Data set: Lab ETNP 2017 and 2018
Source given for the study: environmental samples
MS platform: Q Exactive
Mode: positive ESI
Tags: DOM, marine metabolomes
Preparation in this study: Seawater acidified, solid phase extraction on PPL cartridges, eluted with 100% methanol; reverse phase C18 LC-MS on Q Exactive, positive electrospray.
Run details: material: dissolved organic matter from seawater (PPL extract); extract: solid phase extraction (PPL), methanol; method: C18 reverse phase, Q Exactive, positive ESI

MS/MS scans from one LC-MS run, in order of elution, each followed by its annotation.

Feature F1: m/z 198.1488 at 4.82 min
85.065:5[C5H9O+ loss of C6H11NO] 88.112:10[C5H14N+ loss of C6H6O2] 91.054:4 152.143:5[C10H18N+ loss of CH2O2] 170.154:100[C10H20NO+ loss of CO] 198.149:21[precursor]
Annotation: Composition C11H20NO2+; not identified further.

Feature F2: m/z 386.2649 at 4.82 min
100.076:4 100.112:18[C6H14N+] 111.044:9[C6H7O2+] 114.091:4 128.071:13[C6H10NO2+] 140.071:5[C7H10NO2+] 182.154:25[C11H20NO+] 209.165:4[C12H21N2O+ loss of C7H15NO4] 210.149:100[C12H20NO2+ loss of C7H16N2O3] 227.175:9[C12H23N2O2+ loss of C7H13NO3] 228.159:12[C12H22NO3+ loss of C7H14N2O2] 242.175:20[C13H24NO3+ loss of C6H12N2O2] 259.202:13[C13H27N2O3+ loss of C6H9NO2] 337.212:24[C18H29N2O4+ loss of CH7NO] 354.239:7[C18H32N3O4+ loss of CH4O] 369.238:25[C19H33N2O5+ loss of NH3] 386.266:19[precursor]
Annotation: Likely formula C19H35N3O5 ([M+H]+, ion C19H36N3O5+).

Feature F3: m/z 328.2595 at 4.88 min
114.091:100[C6H12NO+] 131.118:7[C6H15N2O+ loss of C11H19NO2] 226.192:3 227.175:14[C12H23N2O2+ loss of C5H11NO] 228.160:4 244.202:8[C12H26N3O2+ loss of C5H8O] 293.138:3 328.260:20[precursor]
Annotation: Likely formula C17H33N3O3 ([M+H]+, ion C17H34N3O3+).

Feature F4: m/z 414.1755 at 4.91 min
229.122:21[C15H17O2+ loss of C4H11NO7] 255.102:21[C16H15O3+ loss of C3H13NO6] 273.112:25[C16H17O4+ loss of C3H11NO5] 283.098:19 287.128:24[C17H19O4+ loss of C2H9NO5] 291.123:25[C16H19O5+ loss of C3H9NO4] 301.108:44[C17H17O5+ loss of C2H11NO4] 315.123:26[C18H19O5+ loss of CH9NO4] 319.118:45[C17H19O6+ loss of C2H9NO3] 333.134:50[C18H21O6+ loss of CH7NO3] 337.129:25[C17H21O7+ loss of C2H7NO2] 347.114:24[C18H19O7+ loss of CH9NO2] 351.144:45[C18H23O7+ loss of CH5NO2] 361.126:54 361.164:29 379.139:100[C19H23O8+ loss of H2O + NH3] 379.177:25 397.148:43
Annotation: Likely formula C19H24O9 ([M+NH4]+, ion C19H28NO9+).

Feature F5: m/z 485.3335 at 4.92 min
100.076:48[C5H10NO+] 100.112:15[C6H14N+] 115.075:39[C6H11O2+] 128.071:12[C6H10NO2+] 182.154:22[C11H20NO+] 192.102:32[C11H14NO2+] 210.113:10[C11H16NO3+] 210.149:100[C12H20NO2+] 227.175:11[C12H23N2O2+] 228.160:10[C12H22NO3+] 242.140:24[C12H20NO4+] 244.202:18[C12H26N3O2+] 337.212:19[C18H29N2O4+ loss of C6H16N2O2] 341.244:13[C18H33N2O4+ loss of C6H12N2O2] 354.240:14[C18H32N3O4+ loss of C6H13NO2] 358.270:17[C18H36N3O4+ loss of C6H9NO2] 468.306:29[C24H42N3O6+ loss of NH3] 485.330:44[precursor]
Annotation: Likely formula C24H44N4O6 ([M+H]+, ion C24H45N4O6+).

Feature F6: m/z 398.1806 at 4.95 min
243.103:14 257.117:24[C16H17O3+ loss of C3H11NO5] 261.112:17[C15H17O4+ loss of C4H11NO4] 271.132:17[C17H19O3+ loss of C2H9NO5] 275.126:17 285.112:25[C17H17O4+ loss of C2H11NO4] 289.144:23[C17H21O4+ loss of C2H7NO4] 299.127:26[C18H19O4+ loss of CH9NO4] 303.123:23[C17H19O5+ loss of C2H9NO3] 317.138:37[C18H21O5+ loss of CH7NO3] 321.135:16 335.149:31[C18H23O6+ loss of CH5NO2] 345.134:43[C19H21O6+ loss of 2 H2O + NH3] 363.107:18 363.144:100[C19H23O7+ loss of H2O + NH3] 363.182:15 380.136:17 381.155:51[C19H25O8+ loss of NH3]
Annotation: Likely formula C19H24O8 ([M+NH4]+, ion C19H28NO8+).

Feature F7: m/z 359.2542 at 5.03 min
86.097:60[C5H12N+] 87.081:12[C5H11O+] 96.081:38[C6H10N+] 111.044:11[C6H7O2+] 114.091:82[C6H12NO+] 128.071:13[C6H10NO2+] 129.091:36[C7H13O2+] 146.118:11[C7H16NO2+] 168.138:22[C10H18NO+ loss of C8H17NO4] 186.149:14[C10H20NO2+ loss of C8H15NO3] 196.133:56[C11H18NO2+ loss of C7H17NO3] 206.118:35 214.144:97[C11H20NO3+ loss of C7H15NO2] 224.128:51 228.160:17[C12H22NO3+ loss of C6H13NO2] 256.154:56[C13H22NO4+ loss of C5H13NO] 341.244:13[C18H33N2O4+ loss of H2O] 359.254:100[precursor]
Annotation: Likely formula C18H34N2O5 ([M+H]+, ion C18H35N2O5+).

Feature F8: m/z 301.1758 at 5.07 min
96.081:40[C6H10N+] 114.091:100[C6H12NO+ loss of C8H13NO4] 128.071:4 129.091:25[C7H13O2+ loss of C7H12N2O3] 146.118:5[C7H16NO2+ loss of C7H9NO3] 178.123:11[C11H16NO+ loss of C3H9NO4] 180.138:6[C11H18NO+ loss of C3H7NO4] 206.118:34[C12H16NO2+ loss of C2H9NO3] 224.128:49[C12H18NO3+ loss of C2H7NO2] 228.160:20[C12H22NO3+ loss of C2H3NO2] 256.154:42[C13H22NO4+ loss of CH3NO] 301.174:4[precursor]
Annotation: Composition C14H25N2O5+; not identified further.

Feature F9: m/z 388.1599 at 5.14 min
189.091:18[C12H13O2+ loss of C5H13NO7] 221.117:26[C13H17O3+ loss of C4H9NO6] 233.081:19 247.097:37[C14H15O4+ loss of C3H11NO5] 265.107:27[C14H17O5+ loss of C3H9NO4] 275.092:33[C15H15O5+ loss of C2H11NO4] 293.102:32[C15H17O6+ loss of C2H9NO3] 293.138:12[C16H21O5+ loss of CH5NO4] 307.118:40[C16H19O6+ loss of CH7NO3] 307.154:15 321.097:33[C16H17O7+ loss of CH9NO2] 321.133:12 325.129:19[C16H21O7+ loss of CH5NO2] 335.114:16 335.149:13 353.122:100[C17H21O8+ loss of H2O + NH3] 353.160:15 371.130:15
Annotation: Likely formula C17H22O9 ([M+NH4]+, ion C17H26NO9+).

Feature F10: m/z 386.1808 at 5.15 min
161.096:16[C11H13O+] 231.102:21 245.117:21[C15H17O3+ loss of C3H11NO5] 259.133:19[C16H19O3+ loss of C2H9NO5] 263.128:18[C15H19O4+ loss of C3H9NO4] 273.113:29[C16H17O4+ loss of C2H11NO4] 287.128:24[C17H19O4+ loss of CH9NO4] 291.086:18[C15H15O6+ loss of C3H13NO2] 291.123:38[C16H19O5+ loss of C2H9NO3] 301.107:16[C17H17O5+ loss of CH11NO3] 305.102:17[C16H17O6+ loss of C2H11NO2] 305.139:49[C17H21O5+ loss of CH7NO3] 319.117:25[C17H19O6+ loss of CH9NO2] 323.149:30[C17H23O6+ loss of CH5NO2] 333.133:43[C18H21O6+ loss of 2 H2O + NH3] 337.127:22 351.144:100[C18H23O7+ loss of H2O + NH3] 369.154:35[C18H25O8+ loss of NH3]
Annotation: Likely formula C18H24O8 ([M+NH4]+, ion C18H28NO8+).

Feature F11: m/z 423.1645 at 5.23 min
80.055:14 87.044:13[C4H7O2+] 89.060:100[C4H9O2+] 102.068:20 124.081:9 133.086:61[C6H13O3+] 177.113:26[C8H17O4+] 221.138:11[C10H21O5+] 239.107:10[C16H15O2+ loss of C5H12O7] 285.112:9[C17H17O4+ loss of C4H10O5] 299.128:12[C18H19O4+ loss of C3H8O5] 317.139:8[C18H21O5+ loss of C3H6O4] 327.123:10[C19H19O5+ loss of C2H8O4] 327.159:8[C20H23O4+ loss of CH4O5] 341.137:9 345.133:8[C19H21O6+ loss of C2H6O3] 359.149:12[C20H23O6+ loss of CH2O2 + H2O] 405.155:17[C21H25O8+ loss of H2O]
Annotation: Likely formula C21H26O9 ([M+H]+, ion C21H27O9+).

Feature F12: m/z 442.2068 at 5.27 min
114.091:100 115.095:22 301.108:14 315.122:15[C18H19O5+ loss of C3H13NO4] 329.102:15[C18H17O6+ loss of C3H15NO3] 329.138:20[C19H21O5+ loss of C2H11NO4] 333.133:16[C18H21O6+ loss of C3H11NO3] 343.155:15[C20H23O5+ loss of CH9NO4] 347.112:18[C18H19O7+ loss of C3H13NO2] 361.127:17[C19H21O7+ loss of C2H11NO2] 361.165:21[C20H25O6+ loss of CH7NO3] 371.148:15 375.145:17[C20H23O7+ loss of CH9NO2] 379.135:20 389.161:30[C21H25O7+ loss of 2 H2O + NH3] 407.123:29 407.178:29 425.143:19
Annotation: Composition C21H32NO9+; not identified further.

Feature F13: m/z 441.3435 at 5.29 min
96.081:4 114.091:100[C6H12NO+] 131.118:5[C6H15N2O+] 209.164:4[C12H21N2O+] 226.192:7[C12H24N3O+] 227.176:23[C12H23N2O2+] 228.159:17[C12H22NO3+] 244.203:8 299.127:5 327.122:4 339.277:6[C18H35N4O2+ loss of C5H10O2] 340.261:12[C18H34N3O3+ loss of C5H11NO] 341.243:12[C18H33N2O4+ loss of C5H12N2] 345.133:6 357.287:6[C18H37N4O3+ loss of C5H8O] 423.333:4[C23H43N4O3+ loss of H2O] 424.318:5[C23H42N3O4+ loss of NH3] 441.344:43[precursor]
Annotation: Likely formula C23H44N4O4 ([M+H]+, ion C23H45N4O4+).

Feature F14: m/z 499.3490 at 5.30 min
96.081:19[C6H10N+] 100.112:22[C6H14N+] 114.091:45[C6H12NO+] 128.071:17[C6H10NO2+] 129.091:29[C7H13O2+] 182.154:29[C11H20NO+] 206.118:19[C12H16NO2+] 209.165:14[C12H21N2O+] 210.149:100[C12H20NO2+] 224.128:28[C12H18NO3+] 227.176:14[C12H23N2O2+] 228.160:16[C12H22NO3+] 244.202:20[C12H26N3O2+] 256.154:25[C13H22NO4+] 337.212:20[C18H29N2O4+ loss of C7H18N2O2] 372.286:18[C19H38N3O4+ loss of C6H9NO2] 482.322:29[C25H44N3O6+ loss of NH3] 499.349:52[precursor]
Annotation: Composition C25H47N4O6+; not identified further.

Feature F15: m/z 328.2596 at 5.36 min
85.065:4 88.112:8[C5H14N+] 96.081:8[C6H10N+] 114.091:91[C6H12NO+] 128.071:5[C6H10NO2+] 131.118:8[C6H15N2O+ loss of C11H19NO2] 170.154:50[C10H20NO+ loss of C7H14N2O2] 198.149:100[C11H20NO2+ loss of C6H14N2O] 206.118:7 224.128:12 241.155:28[C12H21N2O3+ loss of C5H13N] 265.108:3 293.138:7 310.250:3 311.113:4 311.149:6 328.260:42[precursor]
Annotation: Likely formula C17H33N3O3 ([M+H]+, ion C17H34N3O3+).

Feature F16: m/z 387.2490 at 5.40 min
83.086:3 100.112:27[C6H14N+] 111.044:9[C6H7O2+] 114.091:7[C6H12NO+] 128.071:11[C6H10NO2+] 140.071:5[C7H10NO2+] 182.154:30[C11H20NO+] 209.165:3 210.149:100[C12H20NO2+ loss of C7H15NO4] 227.177:6 228.160:17[C12H22NO3+ loss of C7H13NO3] 242.175:19[C13H24NO3+ loss of C6H11NO3] 259.202:4[C13H27N2O3+ loss of C6H8O3] 337.212:25[C18H29N2O4+ loss of CH6O2] 352.148:3 355.221:7 369.239:21[C19H33N2O5+ loss of H2O] 387.248:12[precursor]
Annotation: Likely formula C19H34N2O6 ([M+H]+, ion C19H35N2O6+).

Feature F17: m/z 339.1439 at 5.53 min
145.101:51[C11H13+ loss of C6H10O7] 149.096:29[C10H13O+ loss of C7H10O6] 159.080:31[C11H11O+ loss of C6H12O6] 173.096:89[C12H13O+ loss of C5H10O6] 187.112:31[C13H15O+ loss of C4H8O6] 191.107:30[C12H15O2+ loss of C5H8O5] 201.091:52[C13H13O2+ loss of C4H10O5] 205.086:29[C12H13O3+ loss of C5H10O4] 205.122:60[C13H17O2+ loss of C4H6O5] 215.107:56[C14H15O2+ loss of C3H8O5] 219.101:100[C13H15O3+ loss of C4H8O4] 233.116:49 261.113:36[C15H17O4+ loss of C2H6O3] 275.128:35[C16H19O4+ loss of CH2O2 + H2O] 279.122:34[C15H19O5+ loss of C2H4O2] 293.139:29[C16H21O5+ loss of CH2O2] 321.133:41[C17H21O6+ loss of H2O] 339.141:37[precursor]
Annotation: Likely formula C17H22O7 ([M+H]+, ion C17H23O7+).

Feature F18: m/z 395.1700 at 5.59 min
213.127:46[C15H17O+ loss of C5H10O7] 229.123:51[C15H17O2+ loss of C5H10O6] 243.139:58[C16H19O2+ loss of C4H8O6] 253.123:54[C17H17O2+ loss of C3H10O6] 257.118:48[C16H17O3+ loss of C4H10O5] 271.133:67[C17H19O3+ loss of C3H8O5] 285.112:60[C17H17O4+ loss of C3H10O4] 289.144:49[C17H21O4+ loss of C3H6O4] 299.127:94[C18H19O4+ loss of C2H8O4] 313.143:64[C19H21O4+ loss of CH6O4] 317.139:80[C18H21O5+ loss of C2H6O3] 331.154:86[C19H23O5+ loss of CH2O2 + H2O] 345.134:51[C19H21O6+ loss of CH6O2] 349.165:53[C19H25O6+ loss of CH2O2] 359.149:80[C20H23O6+ loss of 2 H2O] 363.149:50 377.161:100[C20H25O7+ loss of H2O] 395.171:99[precursor]
Annotation: Likely formula C20H26O8 ([M+H]+, ion C20H27O8+).

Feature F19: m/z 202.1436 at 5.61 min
79.054:5[C6H7+ loss of C4H13NO3] 83.086:10[C6H11+ loss of C4H9NO3] 93.070:4 97.101:32[C7H13+ loss of C3H7NO3] 107.086:26[C8H11+ loss of C2H9NO3] 124.112:10[C8H14N+ loss of C2H6O3] 125.096:47[C8H13O+ loss of C2H7NO2] 135.080:23[C9H11O+ loss of CH9NO2] 142.123:14[C8H16NO+ loss of C2H4O2] 152.107:6[C9H14NO+ loss of CH6O2] 153.091:19[C9H13O2+ loss of CH7NO] 170.118:100[C9H16NO2+ loss of CH4O] 171.102:3
Annotation: Composition C10H20NO3+; not identified further.

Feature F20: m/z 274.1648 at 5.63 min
79.054:4[C6H7+ loss of C7H17NO5] 86.060:10[C4H8NO+ loss of C9H16O4] 96.081:69[C6H10N+ loss of C7H14O5] 97.065:22[C6H9O+ loss of C7H15NO4] 101.060:47[C5H9O2+ loss of C8H15NO3] 114.055:54[C5H8NO2+ loss of C8H16O3] 114.091:70[C6H12NO+ loss of C7H12O4] 126.055:10[C6H8NO2+ loss of C7H16O3] 129.055:48[C6H9O3+ loss of C7H15NO2] 129.091:38[C7H13O2+ loss of C6H11NO3] 146.118:17[C7H16NO2+ loss of C6H8O3] 182.118:33[C10H16NO2+ loss of C3H8O3] 192.102:17[C11H14NO2+ loss of C2H10O3] 210.113:96[C11H16NO3+ loss of C2H8O2] 214.144:24[C11H20NO3+ loss of C2H4O2] 228.123:63[C11H18NO4+ loss of C2H6O] 242.139:100[C12H20NO4+ loss of CH4O] 274.164:22[precursor]
Annotation: Composition C13H24NO5+; not identified further.

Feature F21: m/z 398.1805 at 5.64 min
257.117:31[C16H17O3+ loss of C3H11NO5] 271.133:22[C17H19O3+ loss of C2H9NO5] 275.128:24[C16H19O4+ loss of C3H9NO4] 285.112:21[C17H17O4+ loss of C2H11NO4] 289.143:27[C17H21O4+ loss of C2H7NO4] 299.165:18 303.123:33[C17H19O5+ loss of C2H9NO3] 317.138:50[C18H21O5+ loss of CH7NO3] 321.134:18[C17H21O6+ loss of C2H7NO2] 331.117:22[C18H19O6+ loss of CH9NO2] 335.148:50[C18H23O6+ loss of CH5NO2] 345.134:48[C19H21O6+ loss of 2 H2O + NH3] 345.170:29 349.129:21[C18H21O7+ loss of CH7NO] 357.133:21 363.144:100[C19H23O7+ loss of H2O + NH3] 363.182:37 381.154:56[C19H25O8+ loss of NH3]
Annotation: Likely formula C19H24O8 ([M+NH4]+, ion C19H28NO8+).

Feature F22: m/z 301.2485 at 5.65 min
85.065:4 86.097:31[C5H12N+] 87.081:4 88.112:11[C5H14N+] 104.107:4[C5H14NO+ loss of C11H19NO2] 111.044:5[C6H7O2+ loss of C10H26N2O] 128.071:6[C6H10NO2+ loss of C10H23NO] 168.138:11[C10H18NO+ loss of C6H15NO2] 170.154:54[C10H20NO+ loss of C6H13NO2] 186.149:9[C10H20NO2+ loss of C6H13NO] 196.133:31 198.149:100[C11H20NO2+ loss of C5H13NO] 214.144:54[C11H20NO3+ loss of C5H13N] 283.238:5[C16H31N2O2+ loss of H2O] 301.249:50[precursor]
Annotation: Likely formula C16H32N2O3 ([M+H]+, ion C16H33N2O3+).
Structure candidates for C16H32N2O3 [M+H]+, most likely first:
  CCCCCNC(=O)CCCCC(=O)NCCCCCO (in silico) 18%
  other 82%

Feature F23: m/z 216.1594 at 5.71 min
85.065:5[C5H9O+ loss of C6H13NO2] 88.112:11[C5H14N+ loss of C6H8O3] 114.091:34[C6H12NO+ loss of C5H10O2] 146.118:5[C7H16NO2+ loss of C4H6O] 170.154:100[C10H20NO+ loss of CH2O2] 198.149:81[C11H20NO2+ loss of H2O]
Annotation: Likely formula C11H21NO3 ([M+H]+, ion C11H22NO3+). Class: Fatty Acyls.
Structure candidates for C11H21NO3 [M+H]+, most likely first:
  6-oxo-6-(pentylamino)hexanoic acid, CCCCCNC(=O)CCCCC(=O)O 39%
  6-(3-methylbutylamino)-6-oxohexanoic acid, CC(C)CCNC(=O)CCCCC(=O)O 19%
  6-(2-methylbutylamino)-6-oxohexanoic acid, CCC(C)CNC(=O)CCCCC(=O)O 9%
  other 33%

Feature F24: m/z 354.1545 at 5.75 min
220.097:25[C12H14NO3+ loss of C5H10O4] 234.113:5[C13H16NO3+ loss of C4H8O4] 248.092:100[C13H14NO4+ loss of C4H10O3] 262.107:8[C14H16NO4+ loss of C3H8O3] 273.148:6 280.118:80[C14H18NO5+ loss of C3H6O2] 290.103:5[C15H16NO5+ loss of C2H8O2] 291.123:5[C16H19O5+ loss of CH5NO2] 291.160:6 294.134:6[C15H20NO5+ loss of C2H4O2] 301.143:8 319.118:6[C17H19O6+ loss of H2O + NH3] 319.154:22 322.130:9 336.147:4 337.128:8[C17H21O7+ loss of NH3] 337.165:17 354.155:22[precursor]
Annotation: Composition C17H24NO7+; not identified further.

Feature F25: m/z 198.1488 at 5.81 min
85.065:5[C5H9O+ loss of C6H11NO] 88.112:11[C5H14N+ loss of C6H6O2] 91.054:13[C7H7+ loss of C4H13NO2] 115.964:5 135.117:3 152.143:9[C10H18N+ loss of CH2O2] 170.154:100[C10H20NO+ loss of CO] 198.149:25[precursor]
Annotation: Composition C11H20NO2+; not identified further.

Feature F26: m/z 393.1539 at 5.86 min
227.107:19[C15H15O2+ loss of C5H10O6] 241.122:17[C16H17O2+ loss of C4H8O6] 269.118:21[C17H17O3+ loss of C3H8O5] 273.112:15[C16H17O4+ loss of C4H8O4] 283.132:15[C18H19O3+ loss of C2H6O5] 287.128:24[C17H19O4+ loss of C3H6O4] 297.113:14[C18H17O4+ loss of C2H8O4] 301.144:26[C18H21O4+ loss of C2H4O4] 315.122:16[C18H19O5+ loss of C2H6O3] 315.159:15[C19H23O4+ loss of CH2O4] 329.138:25[C19H21O5+ loss of CH2O2 + H2O] 329.174:21 333.133:19[C18H21O6+ loss of C2H4O2] 347.150:16[C19H23O6+ loss of CH2O2] 361.129:19[C19H21O7+ loss of CH4O] 375.145:22[C20H23O7+ loss of H2O] 375.180:22 393.153:100[precursor]
Annotation: Best ion formula, uncertain: C20H25O8+.

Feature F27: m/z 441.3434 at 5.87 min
88.112:12[C5H14N+] 100.112:23[C6H14N+] 128.071:16[C6H10NO2+] 170.154:49[C10H20NO+] 182.154:25[C11H20NO+] 198.149:98[C11H20NO2+] 209.165:20[C12H21N2O+] 210.149:100[C12H20NO2+] 227.176:15[C12H23N2O2+] 244.202:32[C12H26N3O2+ loss of C11H19NO2] 297.254:22[C17H33N2O2+ loss of C6H12N2O2] 314.280:21[C17H36N3O2+ loss of C6H9NO2] 336.228:12 337.212:24 354.239:16[C18H32N3O4+ loss of C5H13N] 423.332:13[C23H43N4O3+ loss of H2O] 424.317:44[C23H42N3O4+ loss of NH3] 441.343:68[precursor]
Annotation: Likely formula C23H44N4O4 ([M+H]+, ion C23H45N4O4+).

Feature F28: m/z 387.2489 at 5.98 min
83.086:11[C6H11+] 100.112:24[C6H14N+] 114.055:35[C5H8NO2+] 114.091:9[C6H12NO+] 128.107:19[C7H14NO+] 129.055:10[C6H9O3+] 170.154:12[C10H20NO+] 182.154:14[C11H20NO+] 196.133:100[C11H18NO2+ loss of C8H17NO4] 198.149:28[C11H20NO2+ loss of C8H15NO4] 210.149:42[C12H20NO2+ loss of C7H15NO4] 213.160:9[C11H21N2O2+ loss of C8H14O4] 228.160:15[C12H22NO3+ loss of C7H13NO3] 242.175:15[C13H24NO3+ loss of C6H11NO3] 255.171:15[C13H23N2O3+ loss of C6H12O3] 323.197:49[C17H27N2O4+ loss of C2H8O2] 342.276:32 355.223:34[C18H31N2O5+ loss of CH4O]
Annotation: Likely formula C19H34N2O6 ([M+H]+, ion C19H35N2O6+).

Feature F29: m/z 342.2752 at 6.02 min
83.086:21[C6H11+] 85.065:4 88.112:8[C5H14N+] 100.112:4[C6H14N+] 128.107:61[C7H14NO+] 145.133:9[C7H17N2O+ loss of C11H19NO2] 170.154:50[C10H20NO+ loss of C8H16N2O2] 198.149:100[C11H20NO2+ loss of C7H16N2O] 227.175:5[C12H23N2O2+ loss of C6H13NO] 255.170:47[C13H23N2O3+ loss of C5H13N] 279.124:3 301.077:5 307.116:4 307.154:4 314.280:8[C17H36N3O2+ loss of CO] 324.265:7[C18H34N3O2+ loss of H2O] 325.164:5 342.276:49[precursor]
Annotation: Composition C18H36N3O3+; not identified further.
